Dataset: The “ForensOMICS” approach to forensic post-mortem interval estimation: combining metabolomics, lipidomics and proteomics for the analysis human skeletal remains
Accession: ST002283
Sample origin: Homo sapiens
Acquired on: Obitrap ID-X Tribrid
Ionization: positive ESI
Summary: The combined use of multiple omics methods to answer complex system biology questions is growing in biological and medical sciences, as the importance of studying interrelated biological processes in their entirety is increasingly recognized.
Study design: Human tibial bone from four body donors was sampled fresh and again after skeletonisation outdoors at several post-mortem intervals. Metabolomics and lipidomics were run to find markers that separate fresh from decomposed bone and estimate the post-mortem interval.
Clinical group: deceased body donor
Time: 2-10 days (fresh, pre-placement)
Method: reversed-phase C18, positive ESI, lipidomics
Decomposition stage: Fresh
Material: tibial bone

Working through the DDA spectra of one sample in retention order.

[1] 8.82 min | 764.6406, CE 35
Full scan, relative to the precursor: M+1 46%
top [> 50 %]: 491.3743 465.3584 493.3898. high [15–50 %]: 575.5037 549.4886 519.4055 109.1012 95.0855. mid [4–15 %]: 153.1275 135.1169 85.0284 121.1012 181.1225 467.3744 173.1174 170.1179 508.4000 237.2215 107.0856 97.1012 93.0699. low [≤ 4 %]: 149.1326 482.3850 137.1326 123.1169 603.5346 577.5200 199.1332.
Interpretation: Tentative composition C46H86NO7+.
Peaks: m/z 85.0284 C4H5O2+ | m/z 93.0699 C7H9+ | m/z 95.0855 C7H11+ | m/z 97.1012 C7H13+ | m/z 107.0856 C8H11+ | m/z 109.1012 C8H13+ | m/z 153.1275 C10H17O+ | m/z 170.1179 C9H16NO2+ | m/z 173.1174 C9H17O3+ | m/z 181.1225 C11H17O2+ | m/z 237.2215 C16H29O+ | m/z 465.3584 C28H49O5+ | m/z 467.3744 C28H51O5+ | m/z 491.3743 C30H51O5+ | m/z 493.3898 C30H53O5+ | m/z 508.4000 C30H54NO5+ | m/z 519.4055 C32H55O5+ | m/z 549.4886 C35H65O4+ | m/z 575.5037 C37H67O4+

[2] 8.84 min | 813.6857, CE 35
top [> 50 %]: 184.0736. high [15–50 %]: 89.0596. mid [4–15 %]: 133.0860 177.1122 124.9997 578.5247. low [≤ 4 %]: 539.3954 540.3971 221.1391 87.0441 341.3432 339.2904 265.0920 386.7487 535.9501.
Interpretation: [M+H]+ of SM 42:2;O2, C47H93N2O6P.
Peaks: m/z 124.9997 C2H6O4P+ | m/z 184.0736 C5H15NO4P+ | m/z 578.5247 C33H73NO4P+

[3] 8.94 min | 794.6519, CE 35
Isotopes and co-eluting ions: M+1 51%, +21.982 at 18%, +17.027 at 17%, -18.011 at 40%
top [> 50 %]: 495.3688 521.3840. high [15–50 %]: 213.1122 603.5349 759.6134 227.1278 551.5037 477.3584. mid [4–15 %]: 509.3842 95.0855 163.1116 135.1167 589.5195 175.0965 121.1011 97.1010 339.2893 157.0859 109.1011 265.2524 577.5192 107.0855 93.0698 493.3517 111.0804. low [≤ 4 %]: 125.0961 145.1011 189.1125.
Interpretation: C47H88NO8+; most likely C47H84O8 as [M+NH4]+. No structure assigned. Class: Glycerolipids.
Peaks: m/z 93.0698 C7H9+ | m/z 95.0855 C7H11+ | m/z 97.1010 C7H13+ | m/z 107.0855 C8H11+ | m/z 109.1011 C8H13+ | m/z 111.0804 C7H11O+ | m/z 157.0859 C8H13O3+ | m/z 163.1116 C11H15O+ | m/z 175.0965 C8H15O4+ | m/z 213.1122 C11H17O4+ | m/z 227.1278 C12H19O4+ | m/z 265.2524 C18H33O+ | m/z 339.2893 C21H39O3+ | m/z 477.3584 C29H49O5+ | m/z 493.3517 C29H49O6+ | m/z 495.3688 C29H51O6+ | m/z 509.3842 C30H53O6+ | m/z 521.3840 C31H53O6+ | m/z 551.5037 C35H67O4+ | m/z 577.5192 C37H69O4+ | m/z 589.5195 C38H69O4+ | m/z 603.5349 C39H71O4+ | m/z 759.6134 C47H83O7+ loss of H2O + NH3

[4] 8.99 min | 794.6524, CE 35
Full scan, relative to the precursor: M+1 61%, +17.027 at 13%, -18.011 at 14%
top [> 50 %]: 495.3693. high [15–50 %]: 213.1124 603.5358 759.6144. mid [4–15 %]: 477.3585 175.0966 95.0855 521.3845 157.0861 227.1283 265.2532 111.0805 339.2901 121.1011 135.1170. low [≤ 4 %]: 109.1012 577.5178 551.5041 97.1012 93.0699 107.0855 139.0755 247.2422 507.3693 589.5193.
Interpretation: C47H88NO8+; most likely C47H84O8 as [M+NH4]+. No structure assigned. Class: Glycerolipids.
Peaks: m/z 95.0855 C7H11+ | m/z 111.0805 C7H11O+ | m/z 157.0861 C8H13O3+ | m/z 175.0966 C8H15O4+ | m/z 213.1124 C11H17O4+ | m/z 227.1283 C12H19O4+ | m/z 265.2532 C18H33O+ | m/z 339.2901 C21H39O3+ | m/z 477.3585 C29H49O5+ | m/z 495.3693 C29H51O6+ | m/z 521.3845 C31H53O6+ | m/z 603.5358 C39H71O4+ | m/z 759.6144 C47H83O7+ loss of H2O + NH3

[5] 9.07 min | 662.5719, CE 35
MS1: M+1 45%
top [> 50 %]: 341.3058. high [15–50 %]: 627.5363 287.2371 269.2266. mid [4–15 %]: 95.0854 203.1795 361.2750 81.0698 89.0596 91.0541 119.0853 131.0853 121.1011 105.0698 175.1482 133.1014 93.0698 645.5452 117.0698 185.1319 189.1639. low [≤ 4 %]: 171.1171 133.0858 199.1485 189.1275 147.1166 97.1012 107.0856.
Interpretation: Head-group and chain ions give diacylglycerol: DG 18:0_20:4, C41H72O5, [M+NH4]+.
Peaks: m/z 81.0698 C6H9+ | m/z 91.0541 C7H7+ | m/z 93.0698 C7H9+ | m/z 95.0854 C7H11+ | m/z 105.0698 C8H9+ | m/z 117.0698 C9H9+ | m/z 119.0853 C9H11+ | m/z 131.0853 C10H11+ | m/z 175.1482 C13H19+ | m/z 185.1319 C14H17+ | m/z 189.1639 C14H21+ | m/z 203.1795 C15H23+ | m/z 269.2266 C20H29+ | m/z 287.2371 C20H31O+ | m/z 341.3058 C21H41O3+ | m/z 361.2750 C23H37O3+ | m/z 627.5363 C41H71O4+ loss of H2O + NH3 | m/z 645.5452 C41H73O5+ loss of NH3

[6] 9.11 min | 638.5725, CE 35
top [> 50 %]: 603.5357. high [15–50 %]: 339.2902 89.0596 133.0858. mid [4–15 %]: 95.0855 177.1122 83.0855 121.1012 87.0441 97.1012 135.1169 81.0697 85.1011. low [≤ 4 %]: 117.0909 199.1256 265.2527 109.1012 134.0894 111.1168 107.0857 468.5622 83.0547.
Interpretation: C39H76NO5+; most likely C39H72O5 as [M+NH4]+. No structure assigned. Class: Glycerolipids.
Peaks: m/z 81.0697 C6H9+ | m/z 83.0855 C6H11+ | m/z 85.1011 C6H13+ | m/z 87.0441 C4H7O2+ | m/z 95.0855 C7H11+ | m/z 97.1012 C7H13+ | m/z 339.2902 C21H39O3+ | m/z 603.5357 C39H71O4+ loss of H2O + NH3

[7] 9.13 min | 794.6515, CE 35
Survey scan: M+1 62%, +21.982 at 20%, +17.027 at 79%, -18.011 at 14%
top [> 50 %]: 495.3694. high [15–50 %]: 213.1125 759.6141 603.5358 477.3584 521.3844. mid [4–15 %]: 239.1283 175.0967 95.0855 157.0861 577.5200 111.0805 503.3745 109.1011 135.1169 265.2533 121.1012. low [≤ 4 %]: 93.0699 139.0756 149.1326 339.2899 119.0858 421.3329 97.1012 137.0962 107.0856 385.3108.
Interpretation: C47H88NO8+; most likely C47H84O8 as [M+NH4]+. No structure assigned. Class: Glycerolipids.
Peaks: m/z 95.0855 C7H11+ | m/z 109.1011 C8H13+ | m/z 111.0805 C7H11O+ | m/z 157.0861 C8H13O3+ | m/z 175.0967 C8H15O4+ | m/z 213.1125 C11H17O4+ | m/z 239.1283 C13H19O4+ | m/z 265.2533 C18H33O+ | m/z 477.3584 C29H49O5+ | m/z 495.3694 C29H51O6+ | m/z 521.3844 C31H53O6+ | m/z 577.5200 C37H69O4+ | m/z 603.5358 C39H71O4+ | m/z 759.6141 C47H83O7+ loss of H2O + NH3

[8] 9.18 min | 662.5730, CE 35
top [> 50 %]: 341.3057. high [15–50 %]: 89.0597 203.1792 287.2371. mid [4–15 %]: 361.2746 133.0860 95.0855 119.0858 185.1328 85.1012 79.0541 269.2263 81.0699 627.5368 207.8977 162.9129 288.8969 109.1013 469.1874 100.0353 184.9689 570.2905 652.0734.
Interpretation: Fragments are those of a diacylglycerol. Mass fits DG 18:0_20:4, C41H72O5, as [M+NH4]+.
Peaks: m/z 79.0541 C6H7+ | m/z 81.0699 C6H9+ | m/z 85.1012 C6H13+ | m/z 95.0855 C7H11+ | m/z 109.1013 C8H13+ | m/z 119.0858 C9H11+ | m/z 185.1328 C14H17+ | m/z 203.1792 C15H23+ | m/z 269.2263 C20H29+ | m/z 287.2371 C20H31O+ | m/z 341.3057 C21H41O3+ | m/z 361.2746 C23H37O3+ | m/z 627.5368 C41H71O4+ loss of H2O + NH3

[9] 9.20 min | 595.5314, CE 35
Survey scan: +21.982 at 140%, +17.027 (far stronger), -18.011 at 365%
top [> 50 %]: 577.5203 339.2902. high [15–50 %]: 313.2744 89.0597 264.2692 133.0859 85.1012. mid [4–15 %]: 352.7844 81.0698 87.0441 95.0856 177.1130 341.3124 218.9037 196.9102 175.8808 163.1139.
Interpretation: C37H71O5+; most likely C37H70O5 as [M+H]+. No structure assigned. Class: Glycerolipids.
Peaks: m/z 81.0698 C6H9+ | m/z 85.1012 C6H13+ | m/z 87.0441 C4H7O2+ | m/z 95.0856 C7H11+ | m/z 313.2744 C19H37O3+ | m/z 339.2902 C21H39O3+ | m/z 577.5203 C37H69O4+ loss of H2O

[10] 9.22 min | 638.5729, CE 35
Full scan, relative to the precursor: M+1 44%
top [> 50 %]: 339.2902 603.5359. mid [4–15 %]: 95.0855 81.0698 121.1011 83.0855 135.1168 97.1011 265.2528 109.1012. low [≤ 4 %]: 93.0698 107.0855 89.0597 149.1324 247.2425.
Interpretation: Fragments are those of a diacylglycerol. Mass fits DG 18:1_18:1, C39H72O5, as [M+NH4]+.
Peaks: m/z 81.0698 C6H9+ | m/z 83.0855 C6H11+ | m/z 95.0855 C7H11+ | m/z 97.1011 C7H13+ | m/z 109.1012 C8H13+ | m/z 265.2528 C18H33O+ | m/z 339.2902 C21H39O3+ | m/z 603.5359 C39H71O4+ loss of H2O + NH3

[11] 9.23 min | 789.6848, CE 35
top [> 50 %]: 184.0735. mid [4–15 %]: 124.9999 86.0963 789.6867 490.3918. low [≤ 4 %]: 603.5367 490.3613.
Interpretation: sphingomyelin; SM 40:0;O2; C45H93N2O6P; [M+H]+.
Peaks: m/z 86.0963 C5H12N+ | m/z 124.9999 C2H6O4P+ | m/z 184.0735 C5H15NO4P+ | m/z 789.6867 C45H94N2O6P+ (precursor)

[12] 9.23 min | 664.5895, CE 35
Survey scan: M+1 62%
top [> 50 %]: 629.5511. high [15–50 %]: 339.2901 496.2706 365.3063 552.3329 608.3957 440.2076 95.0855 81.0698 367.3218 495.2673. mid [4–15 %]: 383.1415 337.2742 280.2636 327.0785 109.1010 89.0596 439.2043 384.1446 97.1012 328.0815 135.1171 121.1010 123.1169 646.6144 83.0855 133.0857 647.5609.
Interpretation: DG 38:3, C41H74O5, [M+NH4]+; diacylglycerol by its class-specific fragments.
Peaks: m/z 81.0698 C6H9+ | m/z 83.0855 C6H11+ | m/z 95.0855 C7H11+ | m/z 97.1012 C7H13+ | m/z 109.1010 C8H13+ | m/z 123.1169 C9H15+ | m/z 280.2636 C18H34NO+ | m/z 337.2742 C21H37O3+ | m/z 339.2901 C21H39O3+ | m/z 365.3063 C23H41O3+ | m/z 367.3218 C23H43O3+ | m/z 629.5511 C41H73O4+ loss of H2O + NH3 | m/z 647.5609 C41H75O5+ loss of NH3

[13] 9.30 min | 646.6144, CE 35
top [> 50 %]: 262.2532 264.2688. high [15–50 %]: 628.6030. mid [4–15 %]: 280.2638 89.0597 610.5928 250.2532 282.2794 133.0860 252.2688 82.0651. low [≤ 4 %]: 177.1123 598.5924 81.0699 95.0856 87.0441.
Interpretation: [M+H]+ of Cer 42:3;O2, C42H79NO3.
Peaks: m/z 82.0651 C5H8N+ | m/z 250.2532 C17H32N+ | m/z 252.2688 C17H34N+ | m/z 262.2532 C18H32N+ | m/z 264.2688 C18H34N+ | m/z 280.2638 C18H34NO+ | m/z 282.2794 C18H36NO+ | m/z 610.5928 C42H76NO+ loss of 2 H2O | m/z 628.6030 C42H78NO2+ loss of H2O

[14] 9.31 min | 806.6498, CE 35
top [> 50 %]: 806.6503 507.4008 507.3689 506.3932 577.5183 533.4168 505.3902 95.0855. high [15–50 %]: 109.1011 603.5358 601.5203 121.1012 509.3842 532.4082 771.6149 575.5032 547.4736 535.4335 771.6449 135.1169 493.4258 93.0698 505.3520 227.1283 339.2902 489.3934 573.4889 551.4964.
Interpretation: [M+Na]+ of HexCer 40:1;O2, C46H89NO8. This ion alone may not settle the call.
Peaks: m/z 93.0698 C7H9+ | m/z 95.0855 C7H11+ | m/z 109.1011 C8H13+ | m/z 227.1283 C12H19O4+ | m/z 339.2902 C21H39O3+ | m/z 493.4258 C31H57O4+ | m/z 507.4008 C29H56NaO5+ | m/z 509.3842 C30H53O6+ | m/z 533.4168 C31H58NaO5+ | m/z 547.4736 C35H63O4+ | m/z 603.5358 C39H71O4+ | m/z 806.6503 C46H89NNaO8+ (precursor)

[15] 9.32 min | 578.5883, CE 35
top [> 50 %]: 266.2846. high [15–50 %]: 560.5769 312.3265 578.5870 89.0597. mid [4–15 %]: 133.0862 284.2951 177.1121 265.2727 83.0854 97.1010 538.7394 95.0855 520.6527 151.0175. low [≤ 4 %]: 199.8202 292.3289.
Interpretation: The ion is C38H76NO2+.
Ranked candidates for C38H75NO2 [M+H]+: N-[(E,2S,3R)-3-hydroxyoctadec-4-en-2-yl]icosanamide, CCCCCCCCCCCCCC=CC(O)C(C)NC(=O)CCCCCCCCCCCCCCCCCCC: 24% | not listed: 76%
Peaks: m/z 83.0854 C6H11+ | m/z 95.0855 C7H11+ | m/z 97.1010 C7H13+ | m/z 266.2846 C18H36N+ | m/z 284.2951 C18H38NO+ | m/z 312.3265 C20H42NO+ | m/z 560.5769 C38H74NO+ loss of H2O | m/z 578.5870 C38H76NO2+ (precursor)

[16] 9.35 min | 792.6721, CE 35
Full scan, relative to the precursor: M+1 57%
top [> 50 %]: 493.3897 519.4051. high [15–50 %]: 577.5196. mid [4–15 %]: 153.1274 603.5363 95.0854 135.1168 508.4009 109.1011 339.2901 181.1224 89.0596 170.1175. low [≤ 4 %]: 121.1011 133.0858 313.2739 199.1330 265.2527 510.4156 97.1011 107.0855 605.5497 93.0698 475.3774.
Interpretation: Tentative composition C48H90NO7+.
Peaks: m/z 95.0854 C7H11+ | m/z 109.1011 C8H13+ | m/z 153.1274 C10H17O+ | m/z 170.1175 C9H16NO2+ | m/z 181.1224 C11H17O2+ | m/z 339.2901 C21H39O3+ | m/z 493.3897 C30H53O5+ | m/z 508.4009 C30H54NO5+ | m/z 519.4051 C32H55O5+ | m/z 577.5196 C37H69O4+ | m/z 603.5363 C39H71O4+

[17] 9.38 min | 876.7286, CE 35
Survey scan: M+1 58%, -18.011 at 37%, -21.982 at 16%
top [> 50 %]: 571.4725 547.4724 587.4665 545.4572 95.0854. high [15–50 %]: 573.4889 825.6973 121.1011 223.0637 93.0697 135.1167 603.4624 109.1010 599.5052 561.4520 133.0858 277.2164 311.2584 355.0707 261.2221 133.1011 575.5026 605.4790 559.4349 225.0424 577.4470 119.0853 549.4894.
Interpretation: The ion is C53H98NO8+. Class: Glycerolipids.
Peaks: m/z 93.0697 C7H9+ | m/z 95.0854 C7H11+ | m/z 109.1010 C8H13+ | m/z 119.0853 C9H11+ | m/z 223.0637 C14H9NO2+• | m/z 225.0424 C13H7NO3+• | m/z 261.2221 C18H29O+ | m/z 277.2164 C18H29O2+ | m/z 311.2584 C19H35O3+ | m/z 545.4572 C35H61O4+ | m/z 547.4724 C35H63O4+ | m/z 549.4894 C35H65O4+ | m/z 559.4349 C35H59O5+ | m/z 561.4520 C35H61O5+ | m/z 571.4725 C37H63O4+ | m/z 573.4889 C37H65O4+ | m/z 575.5026 C37H67O4+ | m/z 577.4470 C35H61O6+ | m/z 587.4665 C37H63O5+ | m/z 599.5052 C39H67O4+ | m/z 603.4624 C37H63O6+ | m/z 605.4790 C37H65O6+

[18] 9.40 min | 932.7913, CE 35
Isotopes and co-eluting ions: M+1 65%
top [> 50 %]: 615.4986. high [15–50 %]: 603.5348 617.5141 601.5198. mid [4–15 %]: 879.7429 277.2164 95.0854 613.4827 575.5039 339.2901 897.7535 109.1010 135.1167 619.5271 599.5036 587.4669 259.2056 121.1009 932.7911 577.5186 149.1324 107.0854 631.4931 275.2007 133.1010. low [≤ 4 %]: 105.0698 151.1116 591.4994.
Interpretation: Tentative composition C57H106NO8+.
Peaks: m/z 95.0854 C7H11+ | m/z 107.0854 C8H11+ | m/z 109.1010 C8H13+ | m/z 149.1324 C11H17+ | m/z 259.2056 C18H27O+ | m/z 275.2007 C18H27O2+ | m/z 277.2164 C18H29O2+ | m/z 339.2901 C21H39O3+ | m/z 575.5039 C37H67O4+ | m/z 577.5186 C37H69O4+ | m/z 587.4669 C37H63O5+ | m/z 599.5036 C39H67O4+ | m/z 601.5198 C39H69O4+ | m/z 603.5348 C39H71O4+ | m/z 615.4986 C39H67O5+ | m/z 617.5141 C39H69O5+ | m/z 619.5271 C39H71O5+ | m/z 631.4931 C39H67O6+ | m/z 879.7429 C57H99O6+ loss of 2 H2O + NH3 | m/z 897.7535 C57H101O7+ loss of H2O + NH3 | m/z 932.7911 C57H106NO8+ (precursor)

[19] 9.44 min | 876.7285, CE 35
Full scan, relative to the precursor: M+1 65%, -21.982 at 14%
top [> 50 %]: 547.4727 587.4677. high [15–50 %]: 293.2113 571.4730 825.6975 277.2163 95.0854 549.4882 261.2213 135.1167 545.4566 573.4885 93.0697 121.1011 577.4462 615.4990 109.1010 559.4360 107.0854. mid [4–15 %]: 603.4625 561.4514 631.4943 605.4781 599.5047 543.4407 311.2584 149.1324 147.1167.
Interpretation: Tentative composition C53H98NO8+.
Peaks: m/z 93.0697 C7H9+ | m/z 95.0854 C7H11+ | m/z 107.0854 C8H11+ | m/z 109.1010 C8H13+ | m/z 147.1167 C11H15+ | m/z 149.1324 C11H17+ | m/z 261.2213 C18H29O+ | m/z 277.2163 C18H29O2+ | m/z 293.2113 C18H29O3+ | m/z 311.2584 C19H35O3+ | m/z 543.4407 C35H59O4+ | m/z 545.4566 C35H61O4+ | m/z 547.4727 C35H63O4+ | m/z 549.4882 C35H65O4+ | m/z 559.4360 C35H59O5+ | m/z 561.4514 C35H61O5+ | m/z 571.4730 C37H63O4+ | m/z 573.4885 C37H65O4+ | m/z 577.4462 C35H61O6+ | m/z 587.4677 C37H63O5+ | m/z 599.5047 C39H67O4+ | m/z 603.4625 C37H63O6+ | m/z 605.4781 C37H65O6+ | m/z 615.4990 C39H67O5+ | m/z 631.4943 C39H67O6+

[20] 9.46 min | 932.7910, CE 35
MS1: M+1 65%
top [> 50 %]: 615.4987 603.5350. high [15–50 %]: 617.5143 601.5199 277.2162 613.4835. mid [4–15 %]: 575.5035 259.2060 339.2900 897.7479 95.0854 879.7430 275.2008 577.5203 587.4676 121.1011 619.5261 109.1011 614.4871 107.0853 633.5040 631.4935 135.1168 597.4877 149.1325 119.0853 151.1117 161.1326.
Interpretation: Tentative composition C57H106NO8+.
Peaks: m/z 95.0854 C7H11+ | m/z 107.0853 C8H11+ | m/z 109.1011 C8H13+ | m/z 119.0853 C9H11+ | m/z 149.1325 C11H17+ | m/z 151.1117 C10H15O+ | m/z 161.1326 C12H17+ | m/z 259.2060 C18H27O+ | m/z 275.2008 C18H27O2+ | m/z 277.2162 C18H29O2+ | m/z 339.2900 C21H39O3+ | m/z 575.5035 C37H67O4+ | m/z 577.5203 C37H69O4+ | m/z 587.4676 C37H63O5+ | m/z 601.5199 C39H69O4+ | m/z 603.5350 C39H71O4+ | m/z 615.4987 C39H67O5+ | m/z 617.5143 C39H69O5+ | m/z 631.4935 C39H67O6+ | m/z 879.7430 C57H99O6+ loss of 2 H2O + NH3

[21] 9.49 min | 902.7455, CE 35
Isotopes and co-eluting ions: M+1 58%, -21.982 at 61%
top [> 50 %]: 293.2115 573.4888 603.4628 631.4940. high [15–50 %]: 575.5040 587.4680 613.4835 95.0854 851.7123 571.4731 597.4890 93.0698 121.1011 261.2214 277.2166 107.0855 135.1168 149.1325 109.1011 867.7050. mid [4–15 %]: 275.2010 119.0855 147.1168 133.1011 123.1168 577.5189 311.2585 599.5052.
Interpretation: C55H100NO8+; most likely C55H96O8 as [M+NH4]+. No structure assigned. Class: Glycerolipids.
Peaks: m/z 93.0698 C7H9+ | m/z 95.0854 C7H11+ | m/z 107.0855 C8H11+ | m/z 109.1011 C8H13+ | m/z 119.0855 C9H11+ | m/z 123.1168 C9H15+ | m/z 147.1168 C11H15+ | m/z 149.1325 C11H17+ | m/z 261.2214 C18H29O+ | m/z 275.2010 C18H27O2+ | m/z 277.2166 C18H29O2+ | m/z 293.2115 C18H29O3+ | m/z 311.2585 C19H35O3+ | m/z 571.4731 C37H63O4+ | m/z 573.4888 C37H65O4+ | m/z 575.5040 C37H67O4+ | m/z 577.5189 C37H69O4+ | m/z 587.4680 C37H63O5+ | m/z 597.4890 C39H65O4+ | m/z 599.5052 C39H67O4+ | m/z 603.4628 C37H63O6+ | m/z 613.4835 C39H65O5+ | m/z 631.4940 C39H67O6+ | m/z 867.7050 C55H95O7+ loss of H2O + NH3

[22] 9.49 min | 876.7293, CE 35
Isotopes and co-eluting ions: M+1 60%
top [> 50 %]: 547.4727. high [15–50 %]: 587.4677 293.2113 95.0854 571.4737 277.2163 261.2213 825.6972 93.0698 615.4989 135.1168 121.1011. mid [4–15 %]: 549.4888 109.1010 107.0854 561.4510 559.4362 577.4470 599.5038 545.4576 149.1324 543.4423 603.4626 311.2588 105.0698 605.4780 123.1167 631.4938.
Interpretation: Tentative composition C53H98NO8+.
Peaks: m/z 93.0698 C7H9+ | m/z 95.0854 C7H11+ | m/z 105.0698 C8H9+ | m/z 107.0854 C8H11+ | m/z 109.1010 C8H13+ | m/z 123.1167 C9H15+ | m/z 149.1324 C11H17+ | m/z 261.2213 C18H29O+ | m/z 277.2163 C18H29O2+ | m/z 293.2113 C18H29O3+ | m/z 311.2588 C19H35O3+ | m/z 543.4423 C35H59O4+ | m/z 545.4576 C35H61O4+ | m/z 547.4727 C35H63O4+ | m/z 549.4888 C35H65O4+ | m/z 559.4362 C35H59O5+ | m/z 561.4510 C35H61O5+ | m/z 571.4737 C37H63O4+ | m/z 577.4470 C35H61O6+ | m/z 587.4677 C37H63O5+ | m/z 599.5038 C39H67O4+ | m/z 603.4626 C37H63O6+ | m/z 605.4780 C37H65O6+ | m/z 615.4989 C39H67O5+ | m/z 631.4938 C39H67O6+
